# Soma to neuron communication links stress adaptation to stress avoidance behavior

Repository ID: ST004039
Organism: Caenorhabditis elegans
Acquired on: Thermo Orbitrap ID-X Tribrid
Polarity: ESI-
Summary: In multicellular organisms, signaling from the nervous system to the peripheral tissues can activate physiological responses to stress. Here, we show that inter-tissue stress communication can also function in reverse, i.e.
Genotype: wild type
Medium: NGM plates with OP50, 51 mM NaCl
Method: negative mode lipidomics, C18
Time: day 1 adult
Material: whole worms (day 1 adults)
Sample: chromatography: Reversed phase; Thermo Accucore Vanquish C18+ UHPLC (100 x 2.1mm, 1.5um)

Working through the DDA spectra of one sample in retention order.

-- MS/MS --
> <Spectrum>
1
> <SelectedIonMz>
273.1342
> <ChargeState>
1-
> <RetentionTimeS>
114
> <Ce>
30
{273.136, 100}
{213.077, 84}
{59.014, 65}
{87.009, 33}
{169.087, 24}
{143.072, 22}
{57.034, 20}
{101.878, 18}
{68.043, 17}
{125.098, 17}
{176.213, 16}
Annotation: Composition C13H21O6-; not identified further. Confidence 1.00.
Fragment ions: 57.034: C3H5O- | 59.014: C2H3O2- | 87.009: C3H3O3- (loss of C10H18O3) | 143.072: C7H11O3- (loss of C6H10O3) | 169.087: C9H13O3- (loss of C4H8O3) | 213.077: C10H13O5- (loss of C3H8O) | 273.136: C13H21O6- precursor

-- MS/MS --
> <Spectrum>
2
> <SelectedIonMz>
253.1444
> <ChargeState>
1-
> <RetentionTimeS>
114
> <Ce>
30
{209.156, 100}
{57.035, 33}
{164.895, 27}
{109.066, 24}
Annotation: Ion C14H21O4-, likely [M-H]- of C14H22O4; structure open. Confidence 0.98.
Fragment ions: 57.035: C3H5O- (loss of C11H16O3) | 109.066: C7H9O- (loss of C7H12O3) | 209.156: C13H21O2- (loss of CO2)
Candidates for C14H22O4 [M-H]-, with the chance of each: C=C1C(=O)OC(CCCCCCCC)C1C(=O)O 0.32 | 4-methyl-2-octyl-5-oxo-2H-furan-3-carboxylic acid, CCCCCCCCC1OC(=O)C(C)=C1C(=O)O 0.05 | other 0.63

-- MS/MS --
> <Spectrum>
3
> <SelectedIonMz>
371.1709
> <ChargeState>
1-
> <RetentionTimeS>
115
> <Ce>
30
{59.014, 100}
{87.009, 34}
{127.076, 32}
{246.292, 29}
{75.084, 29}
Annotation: Composition C18H27O8-; not identified further. Confidence 0.90.
Fragment ions: 59.014: C2H3O2- | 87.009: C3H3O3- | 127.076: C7H11O2-

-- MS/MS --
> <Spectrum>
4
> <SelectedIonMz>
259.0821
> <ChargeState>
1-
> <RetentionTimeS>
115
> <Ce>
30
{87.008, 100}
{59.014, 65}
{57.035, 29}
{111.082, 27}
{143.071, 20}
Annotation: Composition C11H15O7-; not identified further. Confidence 0.99.
Fragment ions: 57.035: C3H5O- | 59.014: C2H3O2- | 87.008: C3H3O3- (loss of C8H12O4) | 111.082: C7H11O- (loss of C4H4O6) | 143.071: C7H11O3- (loss of C4H4O4)

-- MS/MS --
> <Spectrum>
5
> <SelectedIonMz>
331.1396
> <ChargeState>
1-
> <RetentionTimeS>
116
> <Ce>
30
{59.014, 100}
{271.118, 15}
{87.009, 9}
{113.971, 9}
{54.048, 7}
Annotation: Composition C15H23O8-; not identified further. Confidence 0.99.
Fragment ions: 59.014: C2H3O2- | 87.009: C3H3O3- | 271.118: C13H19O6- (loss of C2H4O2)

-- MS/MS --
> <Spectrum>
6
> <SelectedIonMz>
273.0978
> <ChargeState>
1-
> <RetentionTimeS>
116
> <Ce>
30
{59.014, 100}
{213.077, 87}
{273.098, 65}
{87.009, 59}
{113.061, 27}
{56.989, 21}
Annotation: Composition C12H17O7-; not identified further. Confidence 0.99.
Fragment ions: 59.014: C2H3O2- | 87.009: C3H3O3- (loss of C9H14O4) | 113.061: C6H9O2- (loss of C6H8O5) | 213.077: C10H13O5- (loss of C2H4O2) | 273.098: C12H17O7- precursor

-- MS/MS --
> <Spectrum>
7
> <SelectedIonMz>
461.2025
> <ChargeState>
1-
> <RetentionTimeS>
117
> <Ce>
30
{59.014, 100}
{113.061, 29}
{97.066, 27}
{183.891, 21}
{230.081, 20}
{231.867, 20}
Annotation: Composition C21H33O11-; not identified further. Confidence 0.97.
Fragment ions: 59.014: C2H3O2- | 97.066: C6H9O- | 113.061: C6H9O2-

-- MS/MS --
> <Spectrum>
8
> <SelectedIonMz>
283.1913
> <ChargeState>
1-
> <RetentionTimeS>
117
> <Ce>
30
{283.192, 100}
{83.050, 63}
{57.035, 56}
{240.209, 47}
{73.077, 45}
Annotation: Composition C16H27O4-; not identified further. Confidence 0.90.
Fragment ions: 57.035: C3H5O- | 83.050: C5H7O- | 283.192: C16H27O4- precursor
Candidates for C16H28O4 [M-H]-, with the chance of each: Koninginin A, CCCCCCC1OC23OC1CCC2C(O)CCC3O 0.18 | other 0.82

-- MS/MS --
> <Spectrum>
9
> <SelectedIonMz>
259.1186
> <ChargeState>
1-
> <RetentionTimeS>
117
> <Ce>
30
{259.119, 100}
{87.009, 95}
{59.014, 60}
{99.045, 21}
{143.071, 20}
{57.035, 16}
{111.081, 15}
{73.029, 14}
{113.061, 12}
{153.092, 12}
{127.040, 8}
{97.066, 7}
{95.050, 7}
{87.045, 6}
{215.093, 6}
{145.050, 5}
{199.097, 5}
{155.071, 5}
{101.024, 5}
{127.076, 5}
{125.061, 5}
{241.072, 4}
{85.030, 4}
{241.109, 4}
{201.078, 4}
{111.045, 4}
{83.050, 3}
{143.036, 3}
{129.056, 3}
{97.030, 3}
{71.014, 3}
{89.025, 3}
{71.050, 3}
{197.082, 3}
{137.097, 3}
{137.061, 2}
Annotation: Composition C12H19O6-; not identified further. Confidence 1.00.
Fragment ions: 57.035: C3H5O- | 59.014: C2H3O2- | 73.029: C3H5O2- (loss of C9H14O4) | 87.009: C3H3O3- (loss of C9H16O3) | 87.045: C4H7O2- (loss of C8H12O4) | 95.050: C6H7O- (loss of C6H12O5) | 97.066: C6H9O- (loss of C6H10O5) | 99.045: C5H7O2- (loss of C7H12O4) | 101.024: C4H5O3- (loss of C8H14O3) | 111.081: C7H11O- (loss of C5H8O5) | 113.061: C6H9O2- (loss of C6H10O4) | 125.061: C7H9O2- (loss of C5H10O4) | 127.040: C6H7O3- (loss of C6H12O3) | 127.076: C7H11O2- (loss of C5H8O4) | 143.071: C7H11O3- (loss of C5H8O3) | 145.050: C6H9O4- (loss of C6H10O2) | 153.092: C9H13O2- (loss of C3H6O4) | 155.071: C8H11O3- (loss of C4H8O3) | 199.097: C10H15O4- (loss of C2H4O2) | 215.093: C10H15O5- (loss of C2H4O) | 259.119: C12H19O6- precursor

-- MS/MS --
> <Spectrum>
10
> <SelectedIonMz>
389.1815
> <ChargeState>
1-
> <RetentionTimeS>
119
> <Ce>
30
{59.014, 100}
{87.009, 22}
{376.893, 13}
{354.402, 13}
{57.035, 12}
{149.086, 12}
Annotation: Composition C18H29O9-; not identified further. Confidence 0.99.
Fragment ions: 57.035: C3H5O- | 59.014: C2H3O2- | 87.009: C3H3O3-

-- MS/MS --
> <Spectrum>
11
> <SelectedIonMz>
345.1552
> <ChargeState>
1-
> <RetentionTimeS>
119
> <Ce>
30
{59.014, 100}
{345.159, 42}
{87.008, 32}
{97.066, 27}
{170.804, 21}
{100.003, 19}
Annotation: Composition C16H25O8-; not identified further. Confidence 0.90.
Fragment ions: 59.014: C2H3O2- | 87.008: C3H3O3- | 97.066: C6H9O- | 345.159: C16H25O8- precursor

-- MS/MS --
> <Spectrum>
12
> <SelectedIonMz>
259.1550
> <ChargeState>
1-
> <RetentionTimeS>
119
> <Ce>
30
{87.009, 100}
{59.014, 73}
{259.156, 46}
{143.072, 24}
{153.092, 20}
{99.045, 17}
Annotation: Composition C13H23O5-; not identified further. Confidence 1.00.
Fragment ions: 59.014: C2H3O2- | 87.009: C3H3O3- (loss of C10H20O2) | 99.045: C5H7O2- (loss of C8H16O3) | 143.072: C7H11O3- (loss of C6H12O2) | 153.092: C9H13O2- (loss of C4H10O3) | 259.156: C13H23O5- precursor

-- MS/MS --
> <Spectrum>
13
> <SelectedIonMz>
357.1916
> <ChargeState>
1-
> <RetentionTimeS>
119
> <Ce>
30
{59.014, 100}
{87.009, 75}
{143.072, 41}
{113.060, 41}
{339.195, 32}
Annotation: Composition C18H29O7-; not identified further. Confidence 0.93.
Fragment ions: 59.014: C2H3O2- | 87.009: C3H3O3- | 113.060: C6H9O2- | 143.072: C7H11O3-

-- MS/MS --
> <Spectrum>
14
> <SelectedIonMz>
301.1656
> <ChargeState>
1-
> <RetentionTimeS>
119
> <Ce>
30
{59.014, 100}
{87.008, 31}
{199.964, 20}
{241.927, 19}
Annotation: Composition C15H25O6-; not identified further. Confidence 0.98.
Fragment ions: 59.014: C2H3O2- | 87.008: C3H3O3-

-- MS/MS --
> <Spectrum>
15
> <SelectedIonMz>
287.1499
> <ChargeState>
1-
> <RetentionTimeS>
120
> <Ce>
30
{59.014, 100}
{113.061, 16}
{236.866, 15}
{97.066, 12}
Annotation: Composition C14H23O6-; not identified further. Confidence 0.92.
Fragment ions: 59.014: C2H3O2- | 97.066: C6H9O- (loss of C8H14O5) | 113.061: C6H9O2- (loss of C8H14O4)

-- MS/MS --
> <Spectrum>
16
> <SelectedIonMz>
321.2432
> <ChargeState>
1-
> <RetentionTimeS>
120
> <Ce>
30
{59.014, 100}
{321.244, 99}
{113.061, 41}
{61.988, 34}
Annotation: Composition C20H33O3-; not identified further. Confidence 0.99.
Fragment ions: 59.014: C2H3O2- | 113.061: C6H9O2- | 321.244: C20H33O3- precursor

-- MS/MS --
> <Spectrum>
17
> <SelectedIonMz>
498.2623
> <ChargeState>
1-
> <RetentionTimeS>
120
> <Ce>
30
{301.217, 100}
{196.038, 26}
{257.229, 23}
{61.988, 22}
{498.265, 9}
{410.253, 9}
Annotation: [M-H]- of LPE 20:5, C25H42NO7P (rule-based lipid annotation).
Fragment ions: 196.038: C5H11NO5P- | 301.217: C20H29O2- (loss of C5H12NO5P) | 498.265: C25H41NO7P- precursor

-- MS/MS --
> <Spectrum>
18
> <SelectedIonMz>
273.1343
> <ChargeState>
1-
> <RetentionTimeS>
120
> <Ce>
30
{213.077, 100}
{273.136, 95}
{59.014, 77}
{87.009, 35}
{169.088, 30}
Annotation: Composition C13H21O6-; not identified further. Confidence 1.00.
Fragment ions: 59.014: C2H3O2- | 87.009: C3H3O3- (loss of C10H18O3) | 213.077: C10H13O5- (loss of C3H8O) | 273.136: C13H21O6- precursor
